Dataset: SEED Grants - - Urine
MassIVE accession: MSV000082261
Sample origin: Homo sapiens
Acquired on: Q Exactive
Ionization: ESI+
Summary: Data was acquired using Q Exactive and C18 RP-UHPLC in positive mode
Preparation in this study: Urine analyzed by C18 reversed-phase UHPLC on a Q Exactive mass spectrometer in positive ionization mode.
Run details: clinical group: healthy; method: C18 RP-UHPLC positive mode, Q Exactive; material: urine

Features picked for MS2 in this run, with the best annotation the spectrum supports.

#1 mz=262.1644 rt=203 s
227.1279: 1.00 C12H19O4+ (H2O + NH3 lost)
167.1067: 0.67 C10H15O2+ (C2H9NO3 lost)
209.1172: 0.50 C12H17O3+ (2 H2O + NH3 lost)
185.1172: 0.45 C10H17O3+ (C2H7NO2 lost)
121.1011: 0.43 C9H13+
149.0961: 0.28 C10H13O+
191.1066: 0.26 C12H15O2+ (H9NO3 lost)
129.0546: 0.22
131.0855: 0.10 C10H11+
107.0855: 0.09 C8H11+
163.1118: 0.08 C11H15O+ (CH9NO4 lost)
145.1012: 0.08 C11H13+
127.0389: 0.07
245.1376: 0.07
173.0960: 0.07
81.0699: 0.06 C6H9+
228.1313: 0.06
111.0440: 0.05 C6H7O2+
-> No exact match. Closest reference: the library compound, CCCCCCC(C(=O)O)C(O)CC(=O)O ([M+NH4]+ 250.1649), shifted by +12.0000 (+C). 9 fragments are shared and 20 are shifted. So [M+NH4]+ of C12H20O5. Treat the relationship as a lead only.

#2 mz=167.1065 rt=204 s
121.1011: 1.00 C9H13+ (CH2O2 lost)
107.0855: 0.46 C8H11+ (C2H4O2 lost)
93.0699: 0.39 C7H9+ (C3H6O2 lost)
79.0544: 0.27 C6H7+ (C4H8O2 lost)
149.0961: 0.26 C10H13O+ (H2O lost)
84.9597: 0.21
167.1066: 0.21 C10H15O2+ precursor
121.0648: 0.19 C8H9O+ (C2H6O lost)
131.0854: 0.16 C10H11+ (2 H2O lost)
123.0804: 0.15 C8H11O+ (C2H4O lost)
67.0545: 0.14 C5H7+
83.0492: 0.10 C5H7O+ (C5H8O lost)
139.1116: 0.08 C9H15O+ (CO lost)
95.0855: 0.07 C7H11+ (C3H4O2 lost)
105.0699: 0.07 C8H9+ (C2H6O2 lost)
81.0700: 0.07 C6H9+ (C4H6O2 lost)
69.0702: 0.06 C5H9+ (C5H6O2 lost)
69.0338: 0.06 C4H5O+ (C6H10O lost)
-> The ion is C10H15O2+. (p = 1.00)

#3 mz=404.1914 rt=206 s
193.1223: 1.00 C12H17O2+
147.1168: 0.53 C11H15+
162.1125: 0.38 C7H16NO3+
175.1117: 0.37 C12H15O+
93.0699: 0.22 C7H9+
133.1010: 0.21 C10H13+
133.0648: 0.19 C9H9O+
97.0648: 0.15 C6H9O+
211.1328: 0.15 C12H19O3+
99.0804: 0.12 C6H11O+
119.0855: 0.11 C9H11+
85.0285: 0.11 C4H5O2+
121.0647: 0.11 C8H9O+
105.0698: 0.11 C8H9+
91.0542: 0.10 C7H7+
57.0339: 0.10 C3H5O+
165.1275: 0.09 C11H17O+
81.0700: 0.09 C6H9+
-> The ion is C18H30NO9+. (p = 0.99)

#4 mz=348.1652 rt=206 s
207.1015: 1.00 C12H15O3+
161.0961: 0.90 C11H13O+
189.0909: 0.87 C12H13O2+
271.1173: 0.66 C13H19O6+ (C2H7NO2 lost)
225.1122: 0.43 C12H17O4+
85.0285: 0.40 C4H5O2+
179.1066: 0.31 C11H15O2+
119.0854: 0.30 C9H11+
253.1068: 0.27 C13H17O5+ (C2H9NO3 lost)
295.0900: 0.27
147.0807: 0.23 C10H11O+
277.1063: 0.23 C15H17O5+ (H9NO3 lost)
81.0700: 0.22 C6H9+
95.0853: 0.21 C7H11+
191.1065: 0.21 C12H15O2+
227.1277: 0.20 C12H19O4+
209.1174: 0.19 C12H17O3+
163.1117: 0.19 C11H15O+
-> Ion C15H26NO8+, likely [M+NH4]+ of C15H22O8; structure open. (p = 0.93)

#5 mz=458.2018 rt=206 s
151.0752: 1.00 C9H11O2+
247.1325: 0.30 C15H19O3+
265.1428: 0.18 C15H21O4+
141.0181: 0.08 C6H5O4+
175.0752: 0.04 C11H11O2+
229.1220: 0.04 C15H17O2+
152.0786: 0.03
127.0752: 0.03
-> Ion C21H32NO10+, likely [M+NH4]+ of C21H28O10; structure open. Class: Organooxygen compounds. (p = 1.00).
Possible structures for C21H28O10 [M+NH4]+ (probability): gamma-CEHC glucuronide, Cc1c(OC2OC(C(=O)O)C(O)C(O)C2O)cc2c(c1C)OC(C)(CCC(=O)O)CC2 45% | none of these 55%

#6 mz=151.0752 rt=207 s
151.0754: 1.00 C9H11O2+ precursor
123.0804: 0.30 C8H11O+ (CO lost)
95.0855: 0.20 C7H11+ (C2O2 lost)
98.0237: 0.11
67.0546: 0.07 C5H7+ (C4H4O2 lost)
105.0699: 0.04 C8H9+ (CH2O2 lost)
89.0184: 0.03
61.0400: 0.02
93.0699: 0.02 C7H9+ (C2H2O2 lost)
81.0700: 0.02 C6H9+ (C3H2O2 lost)
69.0338: 0.02 C4H5O+ (C5H6O lost)
135.0078: 0.02
108.0568: 0.01
86.0600: 0.01
124.0838: 0.01
107.0290: 0.01
89.0597: 0.01
55.0547: 0.01
-> The ion is C9H11O2+. (p = 0.99) Co-elutes with 5, which gives this ion as a fragment: possibly formed in the source.

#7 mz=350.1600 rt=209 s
85.0285: 1.00 C4H5O2+
125.0232: 0.55 C6H5O3+
350.1606: 0.36 C18H24NO6+ precursor
207.0652: 0.22 C11H11O4+
291.0857: 0.20 C15H15O6+ (C3H9N lost)
189.0549: 0.08 C11H9O3+
146.0600: 0.07 C9H8NO+
188.0703: 0.07 C11H10NO2+
60.0812: 0.07 C3H10N+
144.0808: 0.05 C10H10N+
209.0441: 0.05 C10H9O5+
144.1018: 0.05 C7H14NO2+
95.0856: 0.04 C7H11+
95.0492: 0.04 C6H7O+
81.0698: 0.04 C6H9+
147.1165: 0.03
-> The ion is C18H24NO6+. (p = 0.99)

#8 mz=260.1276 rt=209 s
260.1277: 1.00 C15H18NO3+ precursor
189.0546: 0.87 C11H9O3+ (C4H9N lost)
170.0600: 0.52 C11H8NO+ (C4H10O2 lost)
123.0440: 0.21 C7H7O2+
98.0600: 0.12 C5H8NO+
161.0596: 0.12 C10H9O2+ (C5H9NO lost)
72.0810: 0.11 C4H10N+
138.0914: 0.10 C8H12NO+
171.0635: 0.10
147.0441: 0.10 C9H7O2+
171.0444: 0.07 C11H7O2+ (C4H11NO lost)
95.0854: 0.07 C7H11+
151.0755: 0.06 C9H11O2+
61.0401: 0.06
81.0698: 0.05 C6H9+
133.0647: 0.05 C9H9O+
109.1012: 0.04 C8H13+
70.0654: 0.04 C4H8N+
-> Ion C15H18NO3+, likely [M+H]+ of C15H17NO3; structure open. Class: Phenols. (p = 0.98).
Possible structures for C15H17NO3 [M+H]+ (probability): O=C(C=CC=Cc1ccc(O)c(O)c1)N1CCCC1 (in silico) 11% | none of these 89%

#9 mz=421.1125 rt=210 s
245.0806: 1.00 C14H13O4+
105.0334: 0.85 C7H5O+
109.1011: 0.20 C8H13+
167.0338: 0.18 C8H7O4+
141.0181: 0.11 C6H5O4+
85.0284: 0.10 C4H5O2+
246.0839: 0.07
95.0491: 0.07 C6H7O+
167.1064: 0.06 C10H15O2+
121.1011: 0.05 C9H13+
131.0339: 0.04 C5H7O4+
113.0231: 0.04 C5H5O3+
209.1173: 0.04 C12H17O3+
191.1066: 0.04 C12H15O2+
107.0855: 0.04
-> Ion C20H21O10+, likely [M+H]+ of C20H20O10; structure open. Class: Organooxygen compounds. (p = 0.99)

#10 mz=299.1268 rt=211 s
85.0285: 1.00 C4H5O2+
133.0647: 0.92 C9H9O+
107.0491: 0.74 C7H7O+
263.1064: 0.15 C18H15O2+ (2 H2O lost)
239.1277: 0.15
109.1011: 0.11 C8H13+
145.0648: 0.09 C10H9O+
281.1170: 0.08 C18H17O3+ (H2O lost)
149.0597: 0.07 C9H9O2+
245.0962: 0.07 C18H13O+ (3 H2O lost)
137.0962: 0.07 C9H13O+
60.0812: 0.07
86.0318: 0.06
157.0497: 0.05 C7H9O4+
159.0807: 0.05 C11H11O+
235.1122: 0.04 C17H15O+ (CH2O2 + H2O lost)
121.0647: 0.04 C8H9O+
240.1312: 0.04
-> The ion is C18H19O4+. (p = 1.00)

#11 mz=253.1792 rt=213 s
147.1168: 1.00 C11H15+
109.1012: 0.96 C8H13+
137.0597: 0.80 C8H9O2+
217.1225: 0.70
107.0855: 0.60 C8H11+
153.1273: 0.47 C10H17O+
125.0960: 0.46 C8H13O+
71.0494: 0.41 C4H7O+
119.0855: 0.38 C9H11+
135.1167: 0.37 C10H15+
217.1579: 0.36 C15H21O+ (2 H2O lost)
235.1695: 0.35 C15H23O2+ (H2O lost)
145.1012: 0.35
95.0491: 0.34 C6H7O+
171.1167: 0.34 C13H15+ (C2H10O3 lost)
121.1011: 0.31 C9H13+
189.1636: 0.30 C14H21+ (CH2O2 + H2O lost)
105.0699: 0.29 C8H9+
-> The ion is C15H25O3+. (p = 1.00)

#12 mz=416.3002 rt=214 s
85.0285: 1.00 C4H5O2+
60.0812: 0.33 C3H10N+
95.0855: 0.19 C7H11+
81.0700: 0.19 C6H9+
149.1325: 0.18 C11H17+
109.1012: 0.15 C8H13+
107.0855: 0.15 C8H11+
219.1382: 0.13 C14H19O2+
135.1168: 0.13 C10H15+
125.0960: 0.12 C8H13O+
123.1167: 0.12 C9H15+
121.1011: 0.11 C9H13+
173.1326: 0.11 C13H17+
239.1640: 0.10 C14H23O3+
144.1016: 0.10 C7H14NO2+
143.1067: 0.10 C8H15O2+
201.1274: 0.10 C14H17O+
93.0699: 0.10 C7H9+
-> Lipid: CAR 15:1;O2 (C22H41NO6, [M+H]+).

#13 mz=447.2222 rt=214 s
137.0597: 1.00 C8H9O2+
147.1167: 0.62 C11H15+
195.1015: 0.50 C11H15O3+
235.1694: 0.45 C15H23O2+
237.1120: 0.43 C13H17O4+
107.0854: 0.38 C8H11+
253.1798: 0.34 C15H25O3+
125.0960: 0.34 C8H13O+
217.1587: 0.33 C15H21O+
111.0803: 0.31 C7H11O+
109.1012: 0.30 C8H13+
235.1328: 0.27 C14H19O3+
153.1275: 0.26 C10H17O+
189.1635: 0.26 C14H21+
253.1434: 0.23 C14H21O4+
135.1167: 0.21 C10H15+
145.1011: 0.18 C11H13+
71.0493: 0.16 C4H7O+
-> Ion C21H35O10+, likely [M+H]+ of C21H34O10; structure open. (p = 0.79)

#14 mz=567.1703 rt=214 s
229.0859: 1.00 C14H13O3+
151.0390: 0.30 C8H7O3+
105.0335: 0.16 C7H5O+
230.0891: 0.06
-> The ion is C26H31O14+. (p = 1.00)

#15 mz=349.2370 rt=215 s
331.2263: 1.00 C21H31O3+ (H2O lost)
271.2051: 0.49 C19H27O+ (C2H6O3 lost)
253.1948: 0.30 C19H25+ (C2H8O4 lost)
313.2153: 0.19 C21H29O2+ (2 H2O lost)
295.2050: 0.16 C21H27O+ (3 H2O lost)
161.0961: 0.15 C11H13O+
332.2297: 0.11
175.1116: 0.11 C12H15O+
349.2374: 0.11 C21H33O4+ precursor
283.2051: 0.10 C20H27O+ (CH6O3 lost)
95.0855: 0.09 C7H11+
290.0920: 0.08
149.1325: 0.08 C11H17+
121.1010: 0.08 C9H13+
81.0700: 0.08 C6H9+
107.0855: 0.08 C8H11+
163.1115: 0.07 C11H15O+
119.0854: 0.06 C9H11+
-> The ion is C21H33O4+. (p = 1.00)

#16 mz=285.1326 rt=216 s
207.1017: 1.00 C12H15O3+ (C2H6O3 lost)
165.0547: 0.51 C9H9O3+
167.0704: 0.49 C9H11O3+
85.0285: 0.31 C4H5O2+
249.1121: 0.28 C14H17O4+ (2 H2O lost)
211.0602: 0.23 C10H11O5+ (C4H10O lost)
267.1224: 0.22 C14H19O5+ (H2O lost)
203.1066: 0.20 C13H15O2+ (CH6O4 lost)
221.1176: 0.17 C13H17O3+ (CH2O2 + H2O lost)
223.1330: 0.17 C13H19O3+ (CH2O3 lost)
189.0910: 0.15 C12H13O2+ (C2H8O4 lost)
153.0546: 0.15 C8H9O3+
149.0962: 0.15 C10H13O+
125.0598: 0.13 C7H9O2+
121.0648: 0.13 C8H9O+
205.1223: 0.12 C13H17O2+ (CH4O4 lost)
193.0496: 0.11
107.0856: 0.10 C8H11+
-> Ion C14H21O6+, likely [M+H]+ of C14H20O6; structure open. (p = 0.99).
Possible structures for C14H20O6 [M+H]+ (probability): Cc1c(CCCC(C)O)oc(CCC(=O)O)c1C(=O)O 21% | none of these 79%

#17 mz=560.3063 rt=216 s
331.2267: 1.00 C21H31O3+
313.2156: 0.45
295.2047: 0.24 C21H27O+
349.2376: 0.23 C21H33O4+
271.2053: 0.20 C19H27O+
253.1947: 0.16 C19H25+
141.0182: 0.12 C6H5O4+
130.0654: 0.08
332.2302: 0.08
301.2157: 0.08 C20H29O2+
283.2057: 0.07 C20H27O+
85.0285: 0.05 C4H5O2+
107.0854: 0.05 C8H11+
161.0962: 0.05 C11H13O+
175.1120: 0.04 C12H15O+
149.1326: 0.04 C11H17+
159.1169: 0.04 C12H15+
277.1950: 0.04 C21H25+
-> Ion C27H46NO11+, likely [M+NH4]+ of C27H42O11; structure open. Class: Steroids and steroid derivatives. (p = 0.91).
Possible structures for C27H42O11 [M+NH4]+ (probability): CC12CCC(OC3OC(C(=O)O)C(O)C(O)C3O)CC1CCC1C2C(O)CC2(C)C1CCC2(O)C(=O)CO 12% | Cortolone-3-glucuronide, CC12CC(OC3OC(C(=O)O)C(O)C(O)C3O)CCC1CCC1C2C(=O)CC2(C)C1CCC2(O)C(O)CO 9% | none of these 79%

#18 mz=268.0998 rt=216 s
104.0528: 1.00 C4H10NS+
150.0584: 0.85 C5H12NO2S+ (piece *NC(CCSC)C(=O)O)
91.0542: 0.65 C7H7+ benzyl/tropylium
220.0970: 0.46 C12H14NO3+ (CH4S lost)
133.0318: 0.40 C5H9O2S+ (piece *C(CCSC)C(=O)O)
56.0500: 0.32 C3H6N+
174.0914: 0.25 C11H12NO+ (C2H6O2S lost)
222.0948: 0.11 C12H16NOS+ (CH2O2 lost)
165.0546: 0.10
207.1017: 0.08
61.0111: 0.08 C2H5S+
102.0550: 0.06 C4H8NO2+
149.0963: 0.04
203.1063: 0.04
-> [M+H]+ of C13H17NO3S; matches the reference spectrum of CSCCC(NC(=O)Cc1ccccc1)C(=O)O.

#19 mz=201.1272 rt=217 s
145.1012: 1.00 C11H13+ (C3H4O lost)
159.1169: 0.57 C12H15+ (C2H2O lost)
201.1276: 0.42 C14H17O+ precursor
107.0856: 0.35 C8H11+ (C6H6O lost)
131.0856: 0.34 C10H11+ (C4H6O lost)
105.0699: 0.31 C8H9+ (C6H8O lost)
119.0856: 0.26 C9H11+ (C5H6O lost)
132.9695: 0.25
93.0699: 0.25 C7H9+
95.0855: 0.25 C7H11+
81.0700: 0.19 C6H9+
173.1324: 0.17 C13H17+ (CO lost)
121.1012: 0.14 C9H13+ (C5H4O lost)
133.1012: 0.13 C10H13+ (C4H4O lost)
150.9802: 0.13
117.0698: 0.11 C9H9+ (C5H8O lost)
109.1012: 0.11 C8H13+ (C6H4O lost)
178.9750: 0.11
-> The ion is C14H17O+. (p = 1.00)

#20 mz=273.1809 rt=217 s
130.0499: 1.00 C5H8NO3+ (piece *C(CCC(N)=O)C(=O)O)
129.0658: 0.36 C5H9N2O2+
147.0763: 0.32 C5H11N2O3+ (piece *NC(CCC(N)=O)C(=O)O)
84.0445: 0.22 C4H6NO+
57.0703: 0.14 C4H9+ (piece *CCCC)
144.1383: 0.13 C8H18NO+ (piece *NC(=O)CCCCCCC)
83.0605: 0.13 C4H7N2+
226.1057: 0.11
101.0709: 0.08 C4H9N2O+
127.1117: 0.08 C8H15O+ (piece *C(=O)CCCCCCC)
121.1011: 0.05
109.1013: 0.04 C8H13+
273.1829: 0.04 C13H25N2O4+ precursor
-> Level 2: C13H24N2O4 | [M+H]+ | CCCCCCCC(=O)NC(CCC(N)=O)C(=O)O Regioisomers cannot be ruled out by MS2.

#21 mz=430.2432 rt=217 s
145.1012: 1.00 C11H13+
201.1637: 0.67 C15H21+
159.1169: 0.58 C12H15+
105.0699: 0.54 C8H9+
95.0855: 0.42 C7H11+
107.0855: 0.41 C8H11+
131.0855: 0.40 C10H11+
119.0855: 0.37 C9H11+
93.0699: 0.37 C7H9+
81.0700: 0.35 C6H9+
121.1011: 0.26 C9H13+
133.1012: 0.26 C10H13+
161.1325: 0.25 C12H17+
173.1325: 0.24 C13H17+
109.1012: 0.22 C8H13+
147.1168: 0.15 C11H15+
135.1167: 0.15 C10H15+
117.0698: 0.14 C9H9+
-> Ion C21H36NO8+, likely [M+NH4]+ of C21H32O8; structure open. (p = 0.99)

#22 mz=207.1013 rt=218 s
147.0804: 1.00 C10H11O+ (C2H4O2 lost)
161.0961: 0.95 C11H13O+ (CH2O2 lost)
189.0909: 0.78 C12H13O2+ (H2O lost)
207.1013: 0.41 C12H15O3+ precursor
119.0854: 0.15 C9H11+ (C3H4O3 lost)
143.0855: 0.13 C11H11+ (CH2O2 + H2O lost)
105.0699: 0.12 C8H9+
133.1012: 0.11 C10H13+ (C2H2O3 lost)
91.0542: 0.09 C7H7+
129.0698: 0.08 C10H9+ (C2H6O3 lost)
147.1167: 0.07
179.1064: 0.05
171.0806: 0.05
84.9598: 0.05
148.0838: 0.05
55.0183: 0.04 C3H3O+
125.0959: 0.04
145.0648: 0.04 C10H9O+ (C2H6O2 lost)
-> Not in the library, but it fragments like 7,8-dihydroxy-3,5,7-trimethyl-8H-isochromen-6-one (CC1=CC2=C(C)C(=O)C(C)(O)C(O)C2=CO1) offset by -15.9949 = -O. (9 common, 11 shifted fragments) Formula C12H14O3, [M+H]+. Likely change: one oxygen fewer (a deoxy form). Treat the relationship as a lead only. Co-elutes with 16, which gives this ion as a fragment: possibly formed in the source.

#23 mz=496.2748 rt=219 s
167.1067: 1.00 C10H15O2+
185.1172: 0.58 C10H17O3+
121.1011: 0.53 C9H13+
139.1117: 0.33 C9H15O+
141.0182: 0.28 C6H5O4+
249.1849: 0.22 C16H25O2+
81.0700: 0.19 C6H9+
267.1954: 0.18 C16H27O3+
93.0699: 0.15 C7H9+
149.0960: 0.14 C10H13O+
165.0910: 0.13 C10H13O2+
145.0861: 0.13 C7H13O3+
151.1115: 0.11 C10H15O+
127.0753: 0.11 C7H11O2+
57.0339: 0.10 C3H5O+
99.0804: 0.10 C6H11O+
107.0854: 0.09 C8H11+
95.0854: 0.09 C7H11+
-> Ion C22H42NO11+, likely [M+NH4]+ of C22H38O11; structure open. (p = 0.98)

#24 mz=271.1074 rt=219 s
225.1023: 1.00 C14H13N2O+ (CH2O2 lost)
229.0859: 0.19 C14H13O3+ (CH2N2 lost)
105.0335: 0.16 C7H5O+
130.0498: 0.14 C5H8NO3+
151.0390: 0.14 C8H7O3+
235.1331: 0.13
81.0700: 0.10 C6H9+
95.0856: 0.10 C7H11+
133.1011: 0.09
189.1274: 0.07
119.0857: 0.07 C9H11+
147.1169: 0.07
125.0958: 0.07
217.1232: 0.06
226.1058: 0.06
161.1331: 0.06
230.0894: 0.06
207.1382: 0.06
-> Ion formula probably C15H15N2O3+. (p = 0.88)

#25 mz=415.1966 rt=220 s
239.1639: 1.00 C14H23O3+
221.1536: 0.44 C14H21O2+
85.0284: 0.19 C4H5O2+
175.1482: 0.17 C13H19+
122.0270: 0.17
203.1432: 0.15 C14H19O+
193.1585: 0.14 C13H21O+
276.1592: 0.14
81.0700: 0.13 C6H9+
95.0855: 0.12 C7H11+
161.1326: 0.11 C12H17+
275.1275: 0.11
109.1011: 0.10 C8H13+
133.1009: 0.10 C10H13+
119.0853: 0.09 C9H11+
240.1958: 0.09
123.0805: 0.08 C8H11O+
105.0700: 0.08 C8H9+
-> The ion is C20H31O9+. (p = 1.00)

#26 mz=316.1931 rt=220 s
161.1324: 1.00 C12H17+
119.0855: 0.67 C9H11+
93.0699: 0.65 C7H9+
299.1673: 0.61 C16H27O3S+ (NH3 lost)
95.0855: 0.60 C7H11+
81.0700: 0.57 C6H9+
221.1535: 0.43 C14H21O2+ (C2H9NOS lost)
175.1480: 0.43 C13H19+
185.1323: 0.42 C14H17+
121.1011: 0.42 C9H13+
79.0543: 0.42 C6H7+
85.0649: 0.41 C5H9O+
105.0699: 0.40 C8H9+
133.1012: 0.40 C10H13+
67.0546: 0.37 C5H7+
107.0855: 0.36 C8H11+
149.0598: 0.35 C9H9O2+
203.1434: 0.35 C14H19O+
-> Ion formula probably C16H30NO3S+. (p = 0.78)

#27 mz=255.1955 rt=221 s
149.1325: 1.00 C11H17+
237.1848: 0.77 C15H25O2+ (H2O lost)
95.0855: 0.56 C7H11+
219.1384: 0.52
81.0700: 0.51 C6H9+
93.0699: 0.49 C7H9+
107.0854: 0.48 C8H11+
192.1117: 0.47
147.1170: 0.39
173.1325: 0.39 C13H17+ (C2H10O3 lost)
109.1011: 0.38 C8H13+
71.0493: 0.36 C4H7O+
121.1011: 0.36 C9H13+
86.9874: 0.32
159.1168: 0.32 C12H15+ (C3H12O3 lost)
219.1737: 0.31 C15H23O+ (2 H2O lost)
201.1272: 0.31
133.1008: 0.28 C10H13+
-> The ion is C15H27O3+. (p = 0.99)

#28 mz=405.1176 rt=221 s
229.0859: 1.00 C14H13O3+
151.0390: 0.36 C8H7O3+
105.0335: 0.17 C7H5O+
230.0893: 0.06
85.0285: 0.04
-> Ion C20H21O9+, likely [M+H]+ of C20H20O9; structure open. (p = 0.99).
Possible structures for C20H20O9 [M+H]+ (probability): COc1ccc(C(=O)c2ccccc2)c(OC2OC(C(=O)O)C(O)C(O)C2O)c1 (in silico) 20% | none of these 80%

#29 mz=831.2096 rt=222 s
251.0677: 1.00 C14H12NaO3+
427.0995: 0.70 C20H20NaO9+
199.0208: 0.15 C6H8NaO6+
428.1024: 0.09
252.0708: 0.07
-> The ion is C40H40NaO18+. (p = 0.97)
